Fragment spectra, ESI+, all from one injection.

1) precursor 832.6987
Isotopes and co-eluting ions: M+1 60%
109.0305:8
127.0401:24 [C6H7O3+]
239.2370:33 [C16H31O+]
240.2415:7
383.2788:35 [C22H39O5+]
384.2832:6
397.3823:50 [C29H49+]
398.3892:12 [C29H50+•]
401.2890:100 [C22H41O6+]
402.2924:23
C51H94NO7+; most likely C51H90O7 as [M+NH4]+. No structure assigned. RT 6.2 min. CE 20.
Candidates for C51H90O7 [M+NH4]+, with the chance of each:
CCC(CCC(C)C1CCC2C3CC=C4CC(OC5OC(COC(=O)CCCCCCCCCCCCC(C)C)C(O)C(O)C5O)CCC4(C)C3CCC12C)C(C)C: 6%
CCCCCCCCCCCCCCCC(=O)OC1C(OC2CCC3(C)C(=CCC4C3CCC3(C)C(C(C)CCC(CC)C(C)C)CCC43)C2)OC(CO)C(O)C1O: 5%
CCCCCCCCCCCCCCCC(=O)OC1C(CO)OC(OC2CCC3(C)C(=CCC4C3CCC3(C)C(C(C)CCC(CC)C(C)C)CCC43)C2)C(O)C1O: 4%
CCCCCCCCCCCCCCCC(=O)OCC1OC(OC2C=C3CCC4C(CCC5(C)C(C(C)CCC(CC)C(C)C)CCC45)C3(C)CC2)C(O)C(O)C1O (in silico): 3%
none of these: 82%

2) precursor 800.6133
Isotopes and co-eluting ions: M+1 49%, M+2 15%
109.1031:3
121.1047:2
123.1119:2
263.2379:2
658.9980:1
659.5936:100
660.6035:41 [C39H83NO4P+ loss of C6H4O4]
661.6006:11
662.6025:2
800.6130:5 [C45H87NO8P+ (precursor)]
[M+H]+ of PE 40:2, C45H86NO8P (rule-based lipid annotation). Only the total of carbons and double bonds is known. RT 5.6 min. CE 20.

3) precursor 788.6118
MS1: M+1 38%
184.0727:100 [C5H15NO4P+]
185.0769:5
280.2655:2
298.2596:4
298.2761:1
603.5264:1
678.6396:30 [C43H84NO4+ loss of CH3O4P]
679.6397:7
786.6186:2
788.6174:14 [C44H87NO8P+ (precursor)]
PC 36:1, C44H86NO8P, [M+H]+; phosphatidylcholine by its class-specific fragments. Only the total of carbons and double bonds is known. RT 5.0 min. CE 20.

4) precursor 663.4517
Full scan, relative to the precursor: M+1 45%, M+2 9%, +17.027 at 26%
383.1373:23
439.1927:21
439.2095:38
495.2650:100 [C30H40O4P+ loss of C12H24]
496.2651:30
551.3287:54 [C34H48O4P+ loss of C8H16]
552.3309:18
607.3875:34
608.3930:19
663.4490:19 [C42H64O4P+ (precursor)]
[M+H]+ of Tris(2,4-di-tert-butylphenyl)phosphate (C42H63O4P); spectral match. CC(C)(C)c1ccc(OP(=O)(Oc2ccc(C(C)(C)C)cc2C(C)(C)C)Oc2ccc(C(C)(C)C)cc2C(C)(C)C)c(C(C)(C)C)c1. Belongs to Organic acids and derivatives > Organic phosphoric acids and derivatives. RT 5.1 min. CE 20.

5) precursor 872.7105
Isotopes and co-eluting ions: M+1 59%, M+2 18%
262.2538:16 [C18H32N+]
280.2638:23 [C18H34NO+]
593.2642:13
674.6394:17 [C48H82O+•]
692.6496:76 [C48H84O2+•]
693.6560:47 [C48H85O2+ loss of C2H13NO8]
710.6591:100 [C48H86O3+•]
711.6616:45
711.6915:14
712.6712:13 [C48H88O3+•]
C50H98NO10+; most likely C50H97NO10 as [M+H]+. No structure assigned. Likely class: Sphingolipids. RT 5.8 min. CE 20.

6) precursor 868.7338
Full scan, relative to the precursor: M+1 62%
261.2218:18 [C18H29O+]
317.2487:7 [C21H33O2+]
573.4848:100
574.4914:41
575.4936:11
595.4692:60
596.4759:23
851.7175:11 [C55H95O6+ loss of NH3]
852.7137:10 [C54H94NO6+ loss of CH4]
868.7343:31 [C55H98NO6+ (precursor)]
Level 3: TG 52:6 | C55H94O6 | [M+NH4]+. RT 7.7 min. CE 20.

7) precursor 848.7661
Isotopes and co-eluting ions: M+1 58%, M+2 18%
239.2389:5 [C16H31O+]
263.2374:6 [C18H31O+]
313.2822:7
551.5046:40 [C35H67O4+]
552.4836:7
552.5156:8
575.4811:28
575.5048:100 [C37H67O4+]
576.5089:42
577.4915:14
triacylglycerol; TG 50:2; C53H98O6; [M+NH4]+. Only the total of carbons and double bonds is known. RT 8.5 min. CE 20.

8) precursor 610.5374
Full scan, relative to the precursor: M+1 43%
109.1015:9 [C8H13+]
123.1192:4
245.2262:5 [C18H29+]
263.2324:5
313.2716:100
314.2762:13
337.2726:73 [C21H37O3+]
338.2729:15
575.4994:45
576.5044:17
Head-group and chain ions give diacylglycerol: DG 16:0_18:2, C37H68O5, [M+NH4]+. Double-bond positions are not determined. RT 5.1 min. CE 20.

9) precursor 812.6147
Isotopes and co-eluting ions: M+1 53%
184.0727:100 [C5H15NO4P+]
185.0539:3
185.0740:5
186.0809:1
512.5209:1
552.4080:1
812.6169:29 [C46H87NO8P+ (precursor)]
Level 3: PC 38:3 | C46H86NO8P | [M+H]+. Only the total of carbons and double bonds is known. RT 4.9 min. CE 20.

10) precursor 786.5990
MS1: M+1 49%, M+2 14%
184.0728:100 [C5H15NO4P+]
185.0755:7
786.5979:22 [C44H85NO8P+ (precursor)]
Ion formula C44H85NO8P+; adduct and structure open. Likely class: Glycerophospholipids. RT 4.6 min. CE 20.

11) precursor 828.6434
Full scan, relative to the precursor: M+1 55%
109.1034:3
127.0409:3
239.2395:5
383.2880:4
401.2885:11
402.2917:3
687.6252:100
688.6265:57 [C44H82NO4+ loss of C3H9O4P]
689.6303:11
828.6422:7 [C47H91NO8P+ (precursor)]
Lipid: PE 42:2 (C47H90NO8P, [M+H]+). Sum composition; the individual chains are not resolved. RT 6.1 min. CE 20.

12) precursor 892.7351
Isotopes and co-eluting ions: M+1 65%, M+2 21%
121.1020:8 [C9H13+]
261.2212:15 [C18H29O+]
595.4700:48 [C39H63O4+]
596.4697:22 [C38H62NO4+]
597.4860:100 [C39H65O4+]
598.4892:44
599.4934:12
875.7101:16 [C57H95O6+ loss of NH3]
876.7142:13 [C56H94NO6+ loss of CH4]
892.7354:38 [C57H98NO6+ (precursor)]
Ion formula C57H98NO6+; adduct and structure open. RT 7.5 min. CE 20.

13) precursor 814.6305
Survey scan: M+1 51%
183.9993:1
184.0743:100 [C5H15NO4P+]
185.0799:6
318.1258:5 [C17H21NO3P+]
634.6307:1
704.6603:1
729.2690:1
814.6245:21 [C46H89NO8P+ (precursor)]
PC 38:2, C46H88NO8P, [M+H]+; phosphatidylcholine by its class-specific fragments. RT 5.1 min. CE 20.

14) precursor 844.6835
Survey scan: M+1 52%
262.2505:18
280.2603:22
646.6138:15 [C42H80NO3+ loss of C6H14O7]
647.6162:9 [C46H79O+ loss of C2H15NO9]
664.6187:100 [C46H80O2+•]
665.6266:37 [C46H81O2+ loss of C2H13NO8]
666.6346:11 [C46H82O2+•]
682.6296:94 [C46H82O3+•]
683.6331:49 [C46H83O3+ loss of C2H11NO7]
684.6334:9
C48H94NO10+; most likely C48H93NO10 as [M+H]+. No structure assigned. Likely class: Sphingolipids. RT 5.3 min. CE 20.

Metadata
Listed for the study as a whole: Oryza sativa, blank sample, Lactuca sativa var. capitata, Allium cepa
MS platform: Waters Xevo G2 Q-Tof
Run details: tissue: leaf, stem; organism: Lagenaria siceraria; growth med: soil (promix and vermiculite)
Study: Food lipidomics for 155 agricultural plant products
